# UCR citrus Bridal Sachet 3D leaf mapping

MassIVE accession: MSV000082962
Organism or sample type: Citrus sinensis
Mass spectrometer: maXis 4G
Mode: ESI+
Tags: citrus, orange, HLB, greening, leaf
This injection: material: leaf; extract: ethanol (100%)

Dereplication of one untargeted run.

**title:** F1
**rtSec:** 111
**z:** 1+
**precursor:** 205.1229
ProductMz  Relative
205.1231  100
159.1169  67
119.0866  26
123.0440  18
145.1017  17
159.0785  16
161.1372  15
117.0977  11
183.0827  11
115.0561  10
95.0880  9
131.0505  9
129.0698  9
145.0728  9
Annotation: Ion formula C13H17O2+; adduct and structure open. Confidence 0.98.
Peak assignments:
  119.0866 C9H11+ loss of C4H6O2
  123.0440 C7H7O2+ loss of C6H10
  129.0698 C10H9+ loss of C3H8O2
  145.1017 C11H13+ loss of C2H4O2
  159.0785 C11H11O+ loss of C2H6O
  159.1169 C12H15+ loss of CH2O2
  205.1231 C13H17O2+ (precursor)

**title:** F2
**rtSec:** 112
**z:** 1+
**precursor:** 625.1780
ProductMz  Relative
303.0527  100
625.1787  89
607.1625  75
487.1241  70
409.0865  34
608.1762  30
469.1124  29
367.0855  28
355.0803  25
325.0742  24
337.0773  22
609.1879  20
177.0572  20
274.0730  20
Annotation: Ion formula C28H33O16+; adduct and structure open. Confidence 0.96.
Peak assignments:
  303.0527 C8H15O12+
  325.0742 C11H17O11+
  337.0773 C12H17O11+
  355.0803 C19H15O7+
  367.0855 C13H19O12+
  469.1124 C17H25O15+
  607.1625 C28H31O15+ loss of H2O

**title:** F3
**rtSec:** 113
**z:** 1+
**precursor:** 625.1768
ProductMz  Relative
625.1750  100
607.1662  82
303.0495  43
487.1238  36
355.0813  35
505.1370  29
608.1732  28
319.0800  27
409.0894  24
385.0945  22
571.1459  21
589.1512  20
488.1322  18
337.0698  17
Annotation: Ion formula C28H33O16+; adduct and structure open. Confidence 0.99.
Peak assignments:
  303.0495 C15H11O7+
  319.0800 C16H15O7+
  337.0698 C19H13O6+
  355.0813 C19H15O7+
  385.0945 C13H21O13+
  505.1370 C24H25O12+
  571.1459 C28H27O13+ loss of 3 H2O
  589.1512 C28H29O14+ loss of 2 H2O
  607.1662 C28H31O15+ loss of H2O
  625.1750 C28H33O16+ (precursor)

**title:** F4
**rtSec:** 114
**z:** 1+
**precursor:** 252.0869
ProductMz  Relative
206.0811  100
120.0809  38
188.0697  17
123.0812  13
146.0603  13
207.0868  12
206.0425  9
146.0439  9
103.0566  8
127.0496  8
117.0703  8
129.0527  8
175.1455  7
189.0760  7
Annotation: Likely formula C12H13NO5 ([M+H]+, ion C12H14NO5+). Confidence 0.82.
Candidates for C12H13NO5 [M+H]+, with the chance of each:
  n-carboxyacetyl-d-phenylalanine, O=C(O)CC(=O)NC(Cc1ccccc1)C(=O)O, p=12%
  2-[(2-methoxy-2-oxoacetyl)amino]-3-phenylpropanoic acid, COC(=O)C(=O)NC(Cc1ccccc1)C(=O)O (in silico), p=4%
  none of these, p=84%
Peak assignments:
  117.0703 C9H9+
  120.0809 C8H10N+
  123.0812 C8H11O+
  129.0527 C6H9O3+
  146.0439 C5H8NO4+
  146.0603 C9H8NO+
  188.0697 C11H10NO2+ loss of CH2O2 + H2O
  206.0425 C10H8NO4+ loss of C2H6O
  206.0811 C11H12NO3+ loss of CH2O2

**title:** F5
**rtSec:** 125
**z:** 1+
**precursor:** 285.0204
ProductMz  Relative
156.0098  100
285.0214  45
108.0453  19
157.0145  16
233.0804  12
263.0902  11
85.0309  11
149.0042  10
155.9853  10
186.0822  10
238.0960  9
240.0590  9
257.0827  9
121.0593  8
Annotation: Sulfaclozine, Nc1ccc(S(=O)(=O)Nc2cncc(Cl)n2)cc1 or a close isomer (C10H9ClN4O2S, [M+H]+). Class: Benzene and substituted derivatives. Confidence 0.93.
Candidates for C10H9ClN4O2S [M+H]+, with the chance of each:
  Sulfaclozine, Nc1ccc(S(=O)(=O)Nc2cncc(Cl)n2)cc1, p=43%
  Sulfachloropyridazine, Nc1ccc(S(=O)(=O)Nc2ccc(Cl)nn2)cc1, p=25%
  none of these, p=32%
Peak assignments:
  108.0453 C6H6NO+
  149.0042 C8H5OS+
  156.0098 C6H6NO2S+
  285.0214 C10H10ClN4O2S+ (precursor)

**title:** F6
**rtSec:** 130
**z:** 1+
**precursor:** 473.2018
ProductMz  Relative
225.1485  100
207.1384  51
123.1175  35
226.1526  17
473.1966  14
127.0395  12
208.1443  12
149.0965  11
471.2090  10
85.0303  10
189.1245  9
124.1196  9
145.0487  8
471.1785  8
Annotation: Likely formula C22H32O11 ([M+H]+, ion C22H33O11+). Confidence 0.92.
Peak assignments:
  123.1175 C9H15+
  127.0395 C6H7O3+
  145.0487 C6H9O4+
  149.0965 C10H13O+
  207.1384 C13H19O2+
  225.1485 C13H21O3+
  473.1966 C22H33O11+ (precursor)

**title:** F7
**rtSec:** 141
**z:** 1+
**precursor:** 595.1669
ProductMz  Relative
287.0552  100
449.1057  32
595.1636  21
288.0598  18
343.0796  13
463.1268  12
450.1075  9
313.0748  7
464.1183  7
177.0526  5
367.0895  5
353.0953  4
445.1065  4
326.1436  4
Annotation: C27H30O15, [M+H]+: kaempferol-3-O-rutinoside or an isomer (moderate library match). CC1OC(OCC2OC(Oc3c(-c4ccc(O)cc4)oc4cc(O)cc(O)c4c3=O)C(O)C(O)C2O)C(O)C(O)C1O Alternative with the same formula: Luteolin 7-rutinoside (CC1OC(OCC2OC(Oc3cc(O)c4c(=O)cc(-c5ccc(O)c(O)c5)oc4c3)C(O)C(O)C2O)C(O)C(O)C1O). (Flavonoids).
Peak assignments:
  287.0552 C15H11O6+
  449.1057 C21H21O11+
  595.1636 C27H31O15+ (precursor)

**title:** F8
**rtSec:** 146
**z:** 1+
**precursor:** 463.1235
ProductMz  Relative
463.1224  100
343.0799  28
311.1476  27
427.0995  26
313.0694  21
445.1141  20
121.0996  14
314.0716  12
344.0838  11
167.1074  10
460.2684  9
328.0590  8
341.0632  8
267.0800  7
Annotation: Ion formula C22H23O11+; adduct and structure open. Confidence 0.97.
Peak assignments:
  121.0996 C9H13+
  167.1074 C10H15O2+
  267.0800 C20H11O+
  313.0694 C17H13O6+
  341.0632 C18H13O7+
  343.0799 C18H15O7+
  427.0995 C22H19O9+ loss of 2 H2O
  445.1141 C22H21O10+ loss of H2O
  463.1224 C22H23O11+ (precursor)

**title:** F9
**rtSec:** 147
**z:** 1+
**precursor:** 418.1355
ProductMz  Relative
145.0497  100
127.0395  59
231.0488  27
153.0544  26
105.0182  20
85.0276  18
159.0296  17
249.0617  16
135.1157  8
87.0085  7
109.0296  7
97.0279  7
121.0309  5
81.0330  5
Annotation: Likely formula C17H20O11 ([M+NH4]+, ion C17H24NO11+). Class: Organooxygen compounds. Confidence 0.98.
Candidates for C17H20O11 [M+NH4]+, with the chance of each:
  COC(=O)c1ccccc1OC1OC(COC(=O)CC(=O)O)C(O)C(O)C1O (in silico), p=11%
  none of these, p=89%
Peak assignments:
  81.0330 C5H5O+
  85.0276 C4H5O2+
  87.0085 C3H3O3+
  97.0279 C5H5O2+
  105.0182 C3H5O4+
  127.0395 C6H7O3+
  135.1157 C10H15+
  145.0497 C6H9O4+
  153.0544 C8H9O3+
  159.0296 C6H7O5+
  231.0488 C9H11O7+

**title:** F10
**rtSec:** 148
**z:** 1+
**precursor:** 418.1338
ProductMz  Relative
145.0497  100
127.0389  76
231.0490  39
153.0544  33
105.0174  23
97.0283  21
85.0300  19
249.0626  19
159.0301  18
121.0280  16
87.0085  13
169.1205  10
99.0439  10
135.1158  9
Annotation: Likely formula C17H20O11 ([M+NH4]+, ion C17H24NO11+). Class: Organooxygen compounds. Confidence 0.96.
Candidates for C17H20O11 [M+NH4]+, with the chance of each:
  COC(=O)c1ccccc1OC1OC(COC(=O)CC(=O)O)C(O)C(O)C1O (in silico), p=11%
  none of these, p=89%
Peak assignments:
  87.0085 C3H3O3+
  97.0283 C5H5O2+
  99.0439 C5H7O2+
  105.0174 C3H5O4+
  121.0280 C7H5O2+
  127.0389 C6H7O3+
  135.1158 C10H15+
  145.0497 C6H9O4+
  153.0544 C8H9O3+
  169.1205 C10H17O2+
  231.0490 C9H11O7+

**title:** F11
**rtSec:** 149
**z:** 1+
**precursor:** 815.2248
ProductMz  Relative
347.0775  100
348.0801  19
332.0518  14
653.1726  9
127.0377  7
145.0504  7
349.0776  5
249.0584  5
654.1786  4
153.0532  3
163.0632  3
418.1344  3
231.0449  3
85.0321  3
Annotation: Likely formula C35H42O22 ([M+H]+, ion C35H43O22+). Confidence 0.93.
Candidates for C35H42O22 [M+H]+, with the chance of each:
  COc1cc(-c2oc3c(OC)c(O)cc(O)c3c(=O)c2OC2OC(COC(=O)CC(C)(O)CC(=O)OC3OC(CO)C(O)C(O)C3O)C(O)C(O)C2O)ccc1O, p=16%
  none of these, p=84%
Peak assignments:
  127.0377 C6H7O3+
  145.0504 C6H9O4+
  249.0584 C9H13O8+
  349.0776 C13H17O11+

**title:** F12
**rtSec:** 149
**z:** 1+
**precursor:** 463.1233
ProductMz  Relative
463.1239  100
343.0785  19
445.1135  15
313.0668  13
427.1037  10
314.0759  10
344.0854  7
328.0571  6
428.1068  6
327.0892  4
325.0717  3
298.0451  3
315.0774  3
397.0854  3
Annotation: Ion formula C22H23O11+; adduct and structure open. Class: Flavonoids. Confidence 1.00.
Peak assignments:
  313.0668 C17H13O6+
  325.0717 C18H13O6+
  343.0785 C18H15O7+
  427.1037 C22H19O9+ loss of 2 H2O
  445.1135 C22H21O10+ loss of H2O
  463.1239 C22H23O11+ (precursor)

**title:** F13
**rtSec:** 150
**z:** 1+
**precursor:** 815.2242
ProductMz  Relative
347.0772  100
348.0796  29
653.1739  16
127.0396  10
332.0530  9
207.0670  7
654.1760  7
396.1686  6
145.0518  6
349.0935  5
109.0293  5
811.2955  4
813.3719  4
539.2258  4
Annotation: Likely formula C35H42O22 ([M+H]+, ion C35H43O22+). Confidence 0.91.
Candidates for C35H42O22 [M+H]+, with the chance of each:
  COc1cc(-c2oc3c(OC)c(O)cc(O)c3c(=O)c2OC2OC(COC(=O)CC(C)(O)CC(=O)OC3OC(CO)C(O)C(O)C3O)C(O)C(O)C2O)ccc1O, p=16%
  none of these, p=84%
Peak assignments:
  109.0293 C6H5O2+
  127.0396 C6H7O3+
  347.0772 C17H15O8+

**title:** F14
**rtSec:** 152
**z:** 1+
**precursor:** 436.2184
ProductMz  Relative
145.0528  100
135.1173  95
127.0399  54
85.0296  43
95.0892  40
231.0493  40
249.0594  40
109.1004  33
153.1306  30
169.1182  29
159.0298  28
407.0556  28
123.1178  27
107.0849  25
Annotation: Ion formula C19H34NO10+; adduct and structure open. Confidence 0.92.
Peak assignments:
  85.0296 C4H5O2+
  107.0849 C8H11+
  109.1004 C8H13+
  123.1178 C9H15+
  127.0399 C6H7O3+
  135.1173 C10H15+
  231.0493 C9H11O7+
  249.0594 C9H13O8+

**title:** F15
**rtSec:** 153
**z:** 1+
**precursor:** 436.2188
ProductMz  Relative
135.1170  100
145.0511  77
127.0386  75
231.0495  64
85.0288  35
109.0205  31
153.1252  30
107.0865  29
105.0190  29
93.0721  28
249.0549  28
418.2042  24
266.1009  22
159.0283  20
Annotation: Ion formula C19H34NO10+; adduct and structure open. Confidence 0.96.
Peak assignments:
  85.0288 C4H5O2+
  105.0190 C3H5O4+
  107.0865 C8H11+
  127.0386 C6H7O3+
  135.1170 C10H15+
  159.0283 C6H7O5+
  231.0495 C9H11O7+
  418.2042 C19H32NO9+ loss of H2O

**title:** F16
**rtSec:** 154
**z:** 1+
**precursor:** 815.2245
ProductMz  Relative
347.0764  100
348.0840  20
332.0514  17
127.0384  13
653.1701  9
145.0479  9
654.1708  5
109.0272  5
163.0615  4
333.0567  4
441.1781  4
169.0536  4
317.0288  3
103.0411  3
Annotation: Likely formula C35H42O22 ([M+H]+, ion C35H43O22+). Confidence 0.92.
Candidates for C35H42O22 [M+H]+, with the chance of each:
  COc1cc(-c2oc3c(OC)c(O)cc(O)c3c(=O)c2OC2OC(COC(=O)CC(C)(O)CC(=O)OC3OC(CO)C(O)C(O)C3O)C(O)C(O)C2O)ccc1O, p=16%
  none of these, p=84%
Peak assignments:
  109.0272 C6H5O2+
  127.0384 C6H7O3+
  145.0479 C6H9O4+
  347.0764 C17H15O8+
  653.1701 C29H33O17+

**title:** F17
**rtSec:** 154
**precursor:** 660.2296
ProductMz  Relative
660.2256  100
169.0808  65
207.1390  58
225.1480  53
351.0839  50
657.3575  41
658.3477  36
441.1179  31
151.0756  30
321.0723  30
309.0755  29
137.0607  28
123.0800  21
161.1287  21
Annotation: Unknown.

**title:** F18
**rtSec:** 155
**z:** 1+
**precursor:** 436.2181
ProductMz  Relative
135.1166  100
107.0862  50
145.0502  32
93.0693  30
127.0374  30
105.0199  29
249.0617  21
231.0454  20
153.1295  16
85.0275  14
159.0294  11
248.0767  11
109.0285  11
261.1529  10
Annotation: Ion formula C19H34NO10+; adduct and structure open. Confidence 1.00.
Peak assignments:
  85.0275 C4H5O2+
  93.0693 C7H9+
  107.0862 C8H11+
  109.0285 C6H5O2+
  127.0374 C6H7O3+
  135.1166 C10H15+
  145.0502 C6H9O4+
  159.0294 C6H7O5+
  248.0767 C9H14NO7+
  249.0617 C9H13O8+

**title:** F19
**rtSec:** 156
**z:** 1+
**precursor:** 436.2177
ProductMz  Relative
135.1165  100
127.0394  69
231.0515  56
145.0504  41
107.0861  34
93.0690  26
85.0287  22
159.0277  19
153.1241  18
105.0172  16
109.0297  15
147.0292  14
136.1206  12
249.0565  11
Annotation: Ion formula C19H34NO10+; adduct and structure open. Class: Prenol lipids. Confidence 1.00.
Peak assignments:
  85.0287 C4H5O2+
  93.0690 C7H9+
  105.0172 C3H5O4+
  107.0861 C8H11+
  127.0394 C6H7O3+
  135.1165 C10H15+
  145.0504 C6H9O4+
  147.0292 C5H7O5+
  159.0277 C6H7O5+

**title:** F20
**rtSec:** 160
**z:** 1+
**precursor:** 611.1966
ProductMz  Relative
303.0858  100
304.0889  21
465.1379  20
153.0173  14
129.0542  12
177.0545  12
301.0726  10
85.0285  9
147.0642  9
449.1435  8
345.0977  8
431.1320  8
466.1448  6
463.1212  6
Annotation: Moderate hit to Hesperidin, COc1ccc(C2CC(=O)c3c(O)cc(OC4OC(COC5OC(C)C(O)C(O)C5O)C(O)C(O)C4O)cc3O2)cc1O; C28H34O15 as [M+H]+. The formula is firmer than the structure. Alternative with the same formula: 7-[(2-O-alpha-L-Rhamnopyranosyl-beta-D-glucopyranosyl)oxy]-4',5-dihydroxy-3'-methoxyflavanone (COc1cc(C2CC(=O)c3c(O)cc(OC4OC(CO)C(O)C(O)C4OC4OC(C)C(O)C(O)C4O)cc3O2)ccc1O). (Phenylpropanoids and polyketides / Flavonoids).
Peak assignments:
  85.0285 C4H5O2+
  129.0542 C6H9O3+
  147.0642 C6H11O4+
  153.0173 C7H5O4+
  177.0545 C10H9O3+
  303.0858 C16H15O6+
  345.0977 C18H17O7+
  431.1320 C22H23O9+
  449.1435 C22H25O10+
  465.1379 C22H25O11+
